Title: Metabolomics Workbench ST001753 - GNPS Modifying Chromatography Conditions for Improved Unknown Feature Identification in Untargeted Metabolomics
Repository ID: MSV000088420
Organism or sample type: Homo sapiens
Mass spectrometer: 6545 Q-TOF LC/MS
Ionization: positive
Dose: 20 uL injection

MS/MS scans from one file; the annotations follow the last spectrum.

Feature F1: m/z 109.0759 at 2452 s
41.0391  56 <C3H5+>, 42.0335  5 <C2H4N+>, 55.0547  19 <C4H7+>, 56.0488  5 <C3H6N+>, 65.0376  3 <C5H5+>, 66.0345  8 <C4H4N+>, 66.0566  1, 67.0424  23, 67.0526  10, 68.0496  66 <C4H6N+>, 68.0801  2, 81.0452  10 <C4H5N2+>, 82.0652  10 <C5H8N+>, 93.0534  7, 94.0520  11 <C5H6N2+•>, 94.0734  2, 109.0760  100 <C6H9N2+ precursor>
Feature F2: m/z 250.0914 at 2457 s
60.0446  100 <C2H6NO+>, 69.0337  87 <C4H5O+>, 70.0286  33 <C3H4NO+>, 84.0451  73 <C4H6NO+>, 85.0284  37 <C4H5O2+>, 87.0317  39, 90.0554  48 <C3H8NO2+>, 97.0279  96 <C5H5O2+>, 112.0386  60 <C5H6NO2+>, 118.0509  44, 130.0498  57 <C5H8NO3+>, 138.0547  57 <C7H8NO2+>, 142.0508  39 <C6H8NO3+>, 161.0687  30, 172.0591  48, 184.0594  68 <C8H10NO4+>, 186.0726  34, 232.0785  52
Feature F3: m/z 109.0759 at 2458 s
41.0389  37 <C3H5+>, 42.0335  11 <C2H4N+>, 43.0185  18, 44.0493  10 <C2H6N+>, 54.0330  13 <C3H4N+>, 65.0392  15 <C5H5+>, 67.0424  27, 68.0490  100 <C4H6N+>, 68.0950  2, 80.0499  22 <C5H6N+>, 81.0443  9 <C4H5N2+>, 82.0650  21 <C5H8N+>, 92.0487  29 <C6H6N+>, 93.0581  12 <C6H7N+•>, 109.0752  53 <C6H9N2+ precursor>
Feature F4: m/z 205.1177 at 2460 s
56.0492  5 <C3H6N+>, 70.0653  10 <C4H8N+>, 72.0809  100 <C4H10N+>, 74.0596  4, 116.0702  13 <C5H10NO2+>, 116.1049  4, 132.0639  6, 160.0588  1
Feature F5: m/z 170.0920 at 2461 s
41.0391  3, 42.0343  1, 56.0496  4, 68.0496  5 <C4H6N+>, 81.0442  1, 83.0608  8 <C4H7N2+>, 95.0602  16 <C5H7N2+>, 96.0682  100, 97.0761  20 <C5H9N2+>, 109.0759  44 <C6H9N2+>, 111.0559  1, 125.0705  6 <C6H9N2O+>, 126.1027  7 <C6H12N3+>, 135.0564  1, 153.0647  2 <C7H9N2O2+>, 170.0921  8 <C7H12N3O2+ precursor>
Feature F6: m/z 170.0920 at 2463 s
55.0547  1, 56.0508  4, 68.0502  6 <C4H6N+>, 81.0446  1, 83.0605  6 <C4H7N2+>, 85.0761  2, 95.0599  12 <C5H7N2+>, 96.0684  100, 97.0764  19 <C5H9N2+>, 109.0760  39 <C6H9N2+>, 125.0699  5 <C6H9N2O+>, 126.1014  7, 153.0659  1 <C7H9N2O2+>, 170.0912  6 <C7H12N3O2+ precursor>
Feature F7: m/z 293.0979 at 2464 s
56.0496  2 <C3H6N+>, 60.0446  3 <C2H6NO+>, 74.0601  3 <C3H8NO+>, 86.0605  10 <C4H8NO+>, 88.0401  11 <C3H6NO2+>, 102.0544  3 <C4H8NO2+>, 104.0694  2, 114.0548  15 <C5H8NO2+>, 132.0652  100 <C5H10NO3+>, 133.0694  1, 160.0598  92 <C6H10NO4+>, 161.0633  3, 247.0909  1 <C9H15N2O6+>
Feature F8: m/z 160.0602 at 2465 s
42.0344  68 <C2H4N+>, 45.0342  14 <C2H5O+>, 55.0427  6, 56.0498  97 <C3H6N+>, 58.0286  13 <C2H4NO+>, 58.0647  3, 60.0448  42 <C2H6NO+>, 68.0490  2, 74.0603  39 <C3H8NO+>, 86.0219  4, 86.0603  100 <C4H8NO+>, 88.0392  13 <C3H6NO2+>, 101.0459  3, 102.0547  12 <C4H8NO2+>, 114.0557  26 <C5H8NO2+>, 119.0648  2, 132.0652  22 <C5H10NO3+>, 160.0595  2 <C6H10NO4+ precursor>
Feature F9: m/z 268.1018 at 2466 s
72.0445  27 <C3H6NO+>, 84.0439  32 <C4H6NO+>, 88.0391  50 <C3H6NO2+>, 97.0287  100 <C5H5O2+>, 103.0386  55 <C4H7O3+>, 118.0497  57 <C4H8NO3+>, 130.0505  91 <C5H8NO3+>, 138.0560  48, 142.0502  35 <C6H8NO3+>, 143.0571  30, 156.0645  25 <C7H10NO3+>, 168.0629  29, 172.0617  25, 184.0600  26 <C8H10NO4+>, 186.0767  50 <C8H12NO4+>, 204.0843  27, 232.0820  96 <C9H14NO6+>, 250.0925  49 <C9H16NO7+>
Feature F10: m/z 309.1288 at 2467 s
81.0328  32 <C5H5O+>, 84.0443  20 <C4H6NO+>, 97.0282  50 <C5H5O2+>, 130.0495  100 <C5H8NO3+>, 142.0502  22 <C6H8NO3+>, 147.0752  30, 162.0537  15, 164.0712  12 <C9H10NO2+>, 176.0714  13 <C10H10NO2+>, 179.0803  13 <C9H11N2O2+>, 194.0821  18 <C10H12NO3+>, 208.0599  100 <C10H10NO4+>, 209.0872  22, 225.0863  92 <C10H13N2O4+>, 226.0728  17, 238.0715  26 <C11H12NO5+>, 256.0807  35 <C11H14NO6+>, 273.1070  78 <C11H17N2O6+>
Feature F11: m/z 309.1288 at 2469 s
69.0348  10, 81.0333  12 <C5H5O+>, 97.0288  36 <C5H5O2+>, 111.0444  14 <C6H7O2+>, 130.0499  82 <C5H8NO3+>, 142.0496  12 <C6H8NO3+>, 147.0751  14, 157.0589  12, 192.0642  12 <C10H10NO3+>, 208.0592  84 <C10H10NO4+>, 212.0905  10 <C10H14NO4+>, 225.0864  100 <C10H13N2O4+>, 226.0696  10 <C10H12NO5+>, 237.0885  13, 238.0716  16 <C11H12NO5+>, 256.0796  12, 273.1073  44 <C11H17N2O6+>, 291.1204  10
Feature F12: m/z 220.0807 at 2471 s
42.0338  34 <C2H4N+>, 60.0439  37 <C2H6NO+>, 69.0331  16 <C4H5O+>, 70.0286  15 <C3H4NO+>, 76.0398  17 <C2H6NO2+>, 84.0513  9, 85.0277  34 <C4H5O2+>, 88.0391  85 <C3H6NO2+>, 97.0286  100 <C5H5O2+>, 108.0435  15 <C6H6NO+>, 110.0582  20, 126.0531  37, 128.0690  16, 130.0490  9 <C5H8NO3+>, 138.0559  14 <C7H8NO2+>, 143.0552  14, 156.0618  24, 202.0682  12

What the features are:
F1 (109.0759): The ion is C6H9N2+.
F2 (250.0914): Best ion formula, uncertain: C9H16NO7+.
Candidates, with the chance of each: 5-acetamido-3,5-dideoxy-arabino-hept-2-ulopyranosonic acid, CC(=O)NC1C(O)CC(O)(C(=O)O)OC1CO as [M+H]+: 0.06 | C=COC(=O)NC1C(O)OC(CO)C(O)C1O as [M+H]+: 0.05 | 5-amino-4,6,7,8,9-pentahydroxy-2-oxononanoic acid, NC(C(O)CC(=O)C(=O)O)C(O)C(O)C(O)CO as [M+H-H2O]+: 0.03 | something else: 0.86
F3 (109.0759): The ion is C6H9N2+. Possibly formed in the source. May be an in-source fragment of F5.
F4 (205.1177): C8H17N2O4+; most likely C8H16N2O4 as [M+H]+. No structure assigned. Class: Carboxylic acids and derivatives.
F5 (170.0920): C7H11N3O2, seen as [M+H]+. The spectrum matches 3-methylhistidine, C(=O)(O)C(N)Cc1cncn1C (MSI level 2). Belongs to Carboxylic acids and derivatives.
F6 (170.0920): Neutral formula C7H11N3O2 ([M+H]+); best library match 3-methylhistidine, SMILES Cn1cncc1CC(N)C(=O)O. Could also be 1-Methyl-L-histidine (Cn1cnc(CC(N)C(=O)O)c1). Class: Carboxylic acids and derivatives.
F7 (293.0979): [M+H]+, C10H16N2O8, O=C(O)CN(CCN(CC(=O)O)CC(=O)O)CC(=O)O, EDTA [level 2]. (Organic acids and derivatives / Carboxylic acids and derivatives)
F8 (160.0602): The ion is C6H10NO4+. Class: Carboxylic acids and derivatives.
F9 (268.1018): C9H18NO8+; most likely C9H17NO8 as [M+H]+. No structure assigned.
Candidates for C9H17NO8 [M+H]+, with the chance of each: N-(1-Deoxy-1-fructosyl)serine, O=C(O)C(CO)NCC1(O)OC(CO)C(O)C1O: 0.11 | something else: 0.89
F10 (309.1288): C11H21N2O8+; most likely C11H20N2O8 as [M+H]+. No structure assigned. Class: Carboxylic acids and derivatives.
Candidates for C11H20N2O8 [M+H]+, with the chance of each: NC(=O)CCC(NCC(=O)C(O)C(O)C(O)CO)C(=O)O: 0.45 | NC(=O)CCC(NC(C=O)C(O)C(O)C(O)CO)C(=O)O (in silico): 0.03 | something else: 0.52
F11 (309.1288): C11H21N2O8+; most likely C11H20N2O8 as [M+H]+. No structure assigned. Class: Carboxylic acids and derivatives.
Candidates for C11H20N2O8 [M+H]+, with the chance of each: NC(=O)CCC(NCC(=O)C(O)C(O)C(O)CO)C(=O)O: 0.45 | NC(=O)CCC(NC(C=O)C(O)C(O)C(O)CO)C(=O)O (in silico): 0.03 | something else: 0.52
F12 (220.0807): The ion is C8H14NO6+.
Candidates for C8H15NO7 [M+H-H2O]+, with the chance of each: N-(1-deoxy-fructopyranos-1-yl)glycine betaine, O=C(O)CNCC1(O)OCC(O)C(O)C1O: 0.07 | N-(1-Deoxy-1-fructosyl)glycine, O=C(O)CNCC1(O)OC(CO)C(O)C1O: 0.06 | Fructosyl-glycine, O=C(O)CNCC(=O)C(O)C(O)C(O)CO: 0.05 | something else: 0.82
